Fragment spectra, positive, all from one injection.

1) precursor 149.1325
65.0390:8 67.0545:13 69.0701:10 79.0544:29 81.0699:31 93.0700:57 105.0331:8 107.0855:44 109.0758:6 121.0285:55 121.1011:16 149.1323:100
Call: Composition C11H17+; not identified further. Retention 419 s.
Fragment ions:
- 65.0390 C5H5+ loss of C6H12
- 67.0545 C5H7+ loss of C6H10
- 69.0701 C5H9+ loss of C6H8
- 79.0544 C6H7+ loss of C5H10
- 81.0699 C6H9+ loss of C5H8
- 93.0700 C7H9+ loss of C4H8
- 107.0855 C8H11+ loss of C3H6
- 121.1011 C9H13+ loss of C2H4
- 149.1323 C11H17+ (precursor)

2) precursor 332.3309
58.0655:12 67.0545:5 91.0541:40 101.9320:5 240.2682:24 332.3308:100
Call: Composition C23H42N+; not identified further. Class: Benzene and substituted derivatives. Retention 420 s.
Fragment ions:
- 58.0655 C3H8N+
- 67.0545 C5H7+
- 91.0541 C7H7+
- 240.2682 C16H34N+ loss of C7H8
- 332.3308 C23H42N+ (precursor)

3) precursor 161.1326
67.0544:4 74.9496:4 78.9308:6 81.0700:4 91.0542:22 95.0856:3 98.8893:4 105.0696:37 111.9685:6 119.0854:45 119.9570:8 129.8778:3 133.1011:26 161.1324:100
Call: Composition C12H17+; not identified further. Retention 425 s.
Candidates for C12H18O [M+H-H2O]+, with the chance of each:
- CC1(C)C2CC=C(C3(O)CC3)C1C2 0.06
- 2-ethenyl-6-ethylidenebicyclo[2.2.2]octan-2-ol, C=CC1(O)CC2CCC1C(=CC)C2 0.06
- none of these 0.88
Fragment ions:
- 67.0544 C5H7+ loss of C7H10
- 81.0700 C6H9+ loss of C6H8
- 91.0542 C7H7+ loss of C5H10
- 95.0856 C7H11+ loss of C5H6
- 105.0696 C8H9+ loss of C4H8
- 119.0854 C9H11+ loss of C3H6
- 133.1011 C10H13+ loss of C2H4
- 161.1324 C12H17+ (precursor)

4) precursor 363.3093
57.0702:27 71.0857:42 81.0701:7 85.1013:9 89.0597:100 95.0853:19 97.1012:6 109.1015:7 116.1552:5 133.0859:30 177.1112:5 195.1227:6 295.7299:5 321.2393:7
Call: Level 3: C20H42O5 | [M+H]+ | 3,6,9,12-Tetraoxatetracosan-1-ol or isomer | CCCCCCCCCCCCOCCOCCOCCOCCO Branching and double-bond position are not determined by this spectrum. Retention 429 s.
Fragment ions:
- 57.0702 C4H9+
- 71.0857 C5H11+
- 85.1013 C6H13+
- 97.1012 C7H13+
- 195.1227 C8H19O5+

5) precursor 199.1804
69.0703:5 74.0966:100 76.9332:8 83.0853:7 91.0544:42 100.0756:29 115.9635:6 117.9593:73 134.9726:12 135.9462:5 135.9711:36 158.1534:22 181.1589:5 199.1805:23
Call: C11H23N2O+; most likely C11H22N2O as [M+H]+. No structure assigned. Class: Organic carbonic acids and derivatives. Retention 436 s.
Candidates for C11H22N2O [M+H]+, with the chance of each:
- 3-cyclohexyl-1,1-diethylurea, CCN(CC)C(=O)NC1CCCCC1 0.38
- none of these 0.62
Fragment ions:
- 69.0703 C5H9+
- 74.0966 C4H12N+
- 83.0853 C6H11+
- 91.0544 C7H7+
- 100.0756 C5H10NO+ loss of C6H13N
- 158.1534 C9H20NO+ loss of C2H3N
- 199.1805 C11H23N2O+ (precursor)

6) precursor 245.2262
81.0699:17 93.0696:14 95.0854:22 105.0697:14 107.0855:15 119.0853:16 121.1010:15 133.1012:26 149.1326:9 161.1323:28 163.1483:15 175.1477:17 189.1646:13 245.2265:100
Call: Composition C18H29+; not identified further. Retention 437 s.
Fragment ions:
- 81.0699 C6H9+
- 93.0696 C7H9+
- 95.0854 C7H11+
- 105.0697 C8H9+
- 107.0855 C8H11+
- 119.0853 C9H11+
- 121.1010 C9H13+
- 133.1012 C10H13+
- 149.1326 C11H17+ loss of C7H12
- 161.1323 C12H17+ loss of C6H12
- 163.1483 C12H19+ loss of C6H10
- 175.1477 C13H19+ loss of C5H10
- 245.2265 C18H29+ (precursor)

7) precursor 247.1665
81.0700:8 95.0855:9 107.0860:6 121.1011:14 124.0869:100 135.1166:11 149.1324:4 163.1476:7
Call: Composition C12H19N6+; not identified further. Retention 440 s.
Fragment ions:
- 81.0700 C6H9+
- 95.0855 C7H11+
- 107.0860 C8H11+
- 124.0869 C6H10N3+

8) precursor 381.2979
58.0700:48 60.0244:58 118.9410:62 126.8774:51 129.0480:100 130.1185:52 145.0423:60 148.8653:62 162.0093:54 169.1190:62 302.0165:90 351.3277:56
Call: Not annotated. Retention 454 s.

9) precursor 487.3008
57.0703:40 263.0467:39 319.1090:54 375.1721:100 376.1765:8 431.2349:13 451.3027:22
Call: Not annotated. Retention 456 s.

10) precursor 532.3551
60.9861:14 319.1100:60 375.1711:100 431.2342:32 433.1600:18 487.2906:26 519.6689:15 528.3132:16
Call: No annotation. Retention 457 s.

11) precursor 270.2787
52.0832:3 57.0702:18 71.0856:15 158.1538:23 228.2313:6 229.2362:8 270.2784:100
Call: C17H36NO+; most likely C17H35NO as [M+H]+. No structure assigned. Retention 470 s.
Candidates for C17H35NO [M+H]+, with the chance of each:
- N,N-bis(2-ethylhexyl)formamide, CCCCC(CC)CN(C=O)CC(CC)CCCC 0.28
- N,N-dioctylformamide, CCCCCCCCN(C=O)CCCCCCCC 0.06
- N-octylnonanamide, CCCCCCCCNC(=O)CCCCCCCC 0.04
- none of these 0.62
Fragment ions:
- 57.0702 C4H9+
- 71.0856 C5H11+
- 158.1538 C9H20NO+
- 228.2313 C14H30NO+ loss of C3H6
- 270.2784 C17H36NO+ (precursor)

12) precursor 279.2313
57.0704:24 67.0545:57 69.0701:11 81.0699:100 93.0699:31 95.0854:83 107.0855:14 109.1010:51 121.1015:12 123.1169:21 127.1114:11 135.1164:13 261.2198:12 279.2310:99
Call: Composition C18H31O2+; not identified further. Class: Fatty Acyls. Retention 474 s.
Fragment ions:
- 57.0704 C4H9+
- 67.0545 C5H7+
- 69.0701 C5H9+
- 81.0699 C6H9+
- 93.0699 C7H9+
- 95.0854 C7H11+
- 107.0855 C8H11+
- 109.1010 C8H13+
- 121.1015 C9H13+
- 123.1169 C9H15+
- 127.1114 C8H15O+
- 135.1164 C10H15+
- 279.2310 C18H31O2+ (precursor)

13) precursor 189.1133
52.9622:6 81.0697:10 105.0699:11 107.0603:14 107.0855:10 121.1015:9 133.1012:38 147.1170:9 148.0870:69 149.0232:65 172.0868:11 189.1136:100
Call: Composition C10H13N4+; not identified further. Retention 482 s.
Fragment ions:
- 81.0697 C6H9+
- 105.0699 C8H9+ loss of C2H4N4
- 107.0603 C6H7N2+ loss of C4H6N2
- 107.0855 C8H11+ loss of C2H2N4
- 148.0870 C8H10N3+ loss of C2H3N
- 172.0868 C10H10N3+ loss of NH3
- 189.1136 C10H13N4+ (precursor)

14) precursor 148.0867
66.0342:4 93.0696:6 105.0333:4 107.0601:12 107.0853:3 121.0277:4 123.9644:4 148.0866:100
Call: Composition C8H10N3+; not identified further. Retention 487 s.
Fragment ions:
- 66.0342 C4H4N+ loss of C4H6N2
- 93.0696 C7H9+ loss of CHN3
- 107.0601 C6H7N2+ loss of C2H3N
- 148.0866 C8H10N3+ (precursor)

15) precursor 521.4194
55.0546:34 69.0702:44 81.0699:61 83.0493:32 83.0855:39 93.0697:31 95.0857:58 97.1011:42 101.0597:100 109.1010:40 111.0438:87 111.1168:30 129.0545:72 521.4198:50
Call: Best ion formula, uncertain: C32H57O5+. Retention 489 s.
Fragment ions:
- 55.0546 C4H7+
- 69.0702 C5H9+
- 81.0699 C6H9+
- 83.0493 C5H7O+
- 83.0855 C6H11+
- 93.0697 C7H9+
- 95.0857 C7H11+
- 97.1011 C7H13+
- 101.0597 C5H9O2+
- 109.1010 C8H13+
- 111.0438 C6H7O2+
- 111.1168 C8H15+
- 129.0545 C6H9O3+
- 521.4198 C32H57O5+ (precursor)

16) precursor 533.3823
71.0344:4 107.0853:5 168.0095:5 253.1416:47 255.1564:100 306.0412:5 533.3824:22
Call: Unassigned. Retention 493 s.

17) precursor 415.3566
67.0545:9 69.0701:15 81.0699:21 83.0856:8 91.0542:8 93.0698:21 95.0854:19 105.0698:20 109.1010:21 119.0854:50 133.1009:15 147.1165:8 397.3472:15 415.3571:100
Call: Composition C28H47O2+; not identified further. Class: Steroids and steroid derivatives. Retention 494 s.
Fragment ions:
- 67.0545 C5H7+
- 69.0701 C5H9+
- 81.0699 C6H9+
- 83.0856 C6H11+
- 91.0542 C7H7+
- 93.0698 C7H9+
- 95.0854 C7H11+
- 105.0698 C8H9+
- 109.1010 C8H13+
- 119.0854 C9H11+
- 133.1009 C10H13+
- 147.1165 C11H15+
- 397.3472 C28H45O+ loss of H2O
- 415.3571 C28H47O2+ (precursor)

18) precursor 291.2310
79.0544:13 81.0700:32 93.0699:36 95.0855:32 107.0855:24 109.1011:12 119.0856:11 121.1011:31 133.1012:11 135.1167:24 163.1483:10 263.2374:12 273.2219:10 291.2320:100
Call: Composition C19H31O2+; not identified further. Class: Fatty Acyls. Retention 496 s.
Fragment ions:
- 79.0544 C6H7+
- 81.0700 C6H9+
- 93.0699 C7H9+
- 95.0855 C7H11+
- 107.0855 C8H11+
- 109.1011 C8H13+
- 119.0856 C9H11+
- 121.1011 C9H13+
- 133.1012 C10H13+
- 135.1167 C10H15+
- 163.1483 C12H19+
- 263.2374 C18H31O+ loss of CO
- 273.2219 C19H29O+ loss of H2O
- 291.2320 C19H31O2+ (precursor)

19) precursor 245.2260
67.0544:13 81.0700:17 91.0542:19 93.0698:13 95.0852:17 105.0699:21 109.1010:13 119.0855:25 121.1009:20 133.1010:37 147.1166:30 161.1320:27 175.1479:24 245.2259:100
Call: Composition C18H29+; not identified further. Retention 502 s.
Fragment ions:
- 67.0544 C5H7+
- 81.0700 C6H9+
- 91.0542 C7H7+
- 93.0698 C7H9+
- 95.0852 C7H11+
- 105.0699 C8H9+
- 109.1010 C8H13+
- 119.0855 C9H11+
- 121.1009 C9H13+
- 133.1010 C10H13+
- 147.1166 C11H15+ loss of C7H14
- 161.1320 C12H17+ loss of C6H12
- 175.1479 C13H19+ loss of C5H10
- 245.2259 C18H29+ (precursor)

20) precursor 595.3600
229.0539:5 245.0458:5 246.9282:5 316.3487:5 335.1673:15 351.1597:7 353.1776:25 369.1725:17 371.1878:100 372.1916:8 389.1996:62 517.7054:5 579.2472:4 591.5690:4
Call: No confident match or formula. Retention 503 s.

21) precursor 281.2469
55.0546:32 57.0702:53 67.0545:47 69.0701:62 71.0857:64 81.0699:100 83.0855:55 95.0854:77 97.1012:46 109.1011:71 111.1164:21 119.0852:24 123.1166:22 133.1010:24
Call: Composition C18H33O2+; not identified further. Retention 505 s.
Fragment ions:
- 55.0546 C4H7+
- 57.0702 C4H9+
- 67.0545 C5H7+
- 69.0701 C5H9+
- 71.0857 C5H11+
- 81.0699 C6H9+
- 83.0855 C6H11+
- 95.0854 C7H11+
- 97.1012 C7H13+
- 109.1011 C8H13+
- 111.1164 C8H15+
- 119.0852 C9H11+
- 123.1166 C9H15+
- 133.1010 C10H13+

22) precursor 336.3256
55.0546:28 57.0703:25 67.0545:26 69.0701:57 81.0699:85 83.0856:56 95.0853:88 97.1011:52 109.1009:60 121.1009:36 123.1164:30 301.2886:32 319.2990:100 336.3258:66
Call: Composition C22H42NO+; not identified further. Retention 516 s.
Fragment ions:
- 55.0546 C4H7+
- 57.0703 C4H9+
- 67.0545 C5H7+
- 69.0701 C5H9+
- 81.0699 C6H9+
- 83.0856 C6H11+
- 95.0853 C7H11+
- 97.1011 C7H13+
- 109.1009 C8H13+
- 121.1009 C9H13+
- 123.1164 C9H15+
- 301.2886 C22H37+ loss of H2O + NH3
- 319.2990 C22H39O+ loss of NH3
- 336.3258 C22H42NO+ (precursor)

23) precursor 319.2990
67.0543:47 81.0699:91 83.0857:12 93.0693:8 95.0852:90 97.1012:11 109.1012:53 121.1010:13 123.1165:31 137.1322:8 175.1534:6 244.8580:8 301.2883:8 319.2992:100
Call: Composition C22H39O+; not identified further. Class: Fatty Acyls. Co-elutes with scan 22, which gives this ion as a fragment: possibly formed in the source. Retention 516 s.
Fragment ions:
- 67.0543 C5H7+
- 81.0699 C6H9+
- 83.0857 C6H11+
- 93.0693 C7H9+
- 95.0852 C7H11+
- 97.1012 C7H13+
- 109.1012 C8H13+
- 121.1010 C9H13+
- 123.1165 C9H15+
- 137.1322 C10H17+
- 301.2883 C22H37+ loss of H2O
- 319.2992 C22H39O+ (precursor)

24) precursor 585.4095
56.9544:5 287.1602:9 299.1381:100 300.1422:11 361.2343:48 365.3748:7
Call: No confident match or formula. Retention 519 s.

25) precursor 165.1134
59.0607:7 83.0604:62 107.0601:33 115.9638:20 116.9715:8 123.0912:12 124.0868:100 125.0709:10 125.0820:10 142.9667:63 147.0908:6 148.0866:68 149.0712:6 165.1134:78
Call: Composition C8H13N4+; not identified further. Retention 528 s.
Fragment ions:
- 59.0607 C2H7N2+
- 83.0604 C4H7N2+ loss of C4H6N2
- 107.0601 C6H7N2+ loss of C2H6N2
- 123.0912 C7H11N2+ loss of CH2N2
- 124.0868 C6H10N3+ loss of C2H3N
- 125.0820 C5H9N4+ loss of C3H4
- 148.0866 C8H10N3+ loss of NH3
- 165.1134 C8H13N4+ (precursor)

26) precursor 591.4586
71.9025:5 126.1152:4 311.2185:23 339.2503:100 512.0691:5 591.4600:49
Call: Not annotated. Retention 528 s.

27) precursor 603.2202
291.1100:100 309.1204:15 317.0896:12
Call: Unassigned. Retention 530 s.

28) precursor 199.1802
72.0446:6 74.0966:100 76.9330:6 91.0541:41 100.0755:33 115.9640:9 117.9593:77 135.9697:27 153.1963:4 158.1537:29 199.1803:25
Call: C11H23N2O+; most likely C11H22N2O as [M+H]+. No structure assigned. Class: Organic carbonic acids and derivatives. Retention 541 s.
Candidates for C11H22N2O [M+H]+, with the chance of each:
- 3-cyclohexyl-1,1-diethylurea, CCN(CC)C(=O)NC1CCCCC1 0.38
- none of these 0.62
Fragment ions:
- 72.0446 C3H6NO+
- 74.0966 C4H12N+
- 91.0541 C7H7+
- 100.0755 C5H10NO+ loss of C6H13N
- 158.1537 C9H20NO+ loss of C2H3N
- 199.1803 C11H23N2O+ (precursor)

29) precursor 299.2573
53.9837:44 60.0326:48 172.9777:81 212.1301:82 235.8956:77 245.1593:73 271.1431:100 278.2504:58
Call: Unknown. Retention 542 s.

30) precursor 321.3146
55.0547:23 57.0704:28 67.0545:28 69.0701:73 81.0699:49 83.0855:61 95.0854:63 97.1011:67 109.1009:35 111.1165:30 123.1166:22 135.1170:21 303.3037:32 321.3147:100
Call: Composition C22H41O+; not identified further. Class: Fatty Acyls. Retention 543 s.
Fragment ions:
- 55.0547 C4H7+
- 57.0704 C4H9+
- 67.0545 C5H7+
- 69.0701 C5H9+
- 81.0699 C6H9+
- 83.0855 C6H11+
- 95.0854 C7H11+
- 97.1011 C7H13+
- 109.1009 C8H13+
- 111.1165 C8H15+
- 123.1166 C9H15+
- 135.1170 C10H15+
- 303.3037 C22H39+ loss of H2O
- 321.3147 C22H41O+ (precursor)

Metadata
Source: Homo sapiens
Acquired on: Q Exactive
Study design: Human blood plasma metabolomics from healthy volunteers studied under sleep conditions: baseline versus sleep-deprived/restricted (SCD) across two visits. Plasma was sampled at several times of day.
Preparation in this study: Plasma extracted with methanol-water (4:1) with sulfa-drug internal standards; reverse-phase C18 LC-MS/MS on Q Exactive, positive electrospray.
Extract: methanol-water (4:1)
Clinical group: sleep deprivation
Method: C18 positive mode Q Exactive
Sampling clock time: 5:20
Material: blood plasma
Time: Visit2
Study: ONR Primary - Human-Plasma
Keywords: GNPS, metabolomics, sleep, humans
MassIVE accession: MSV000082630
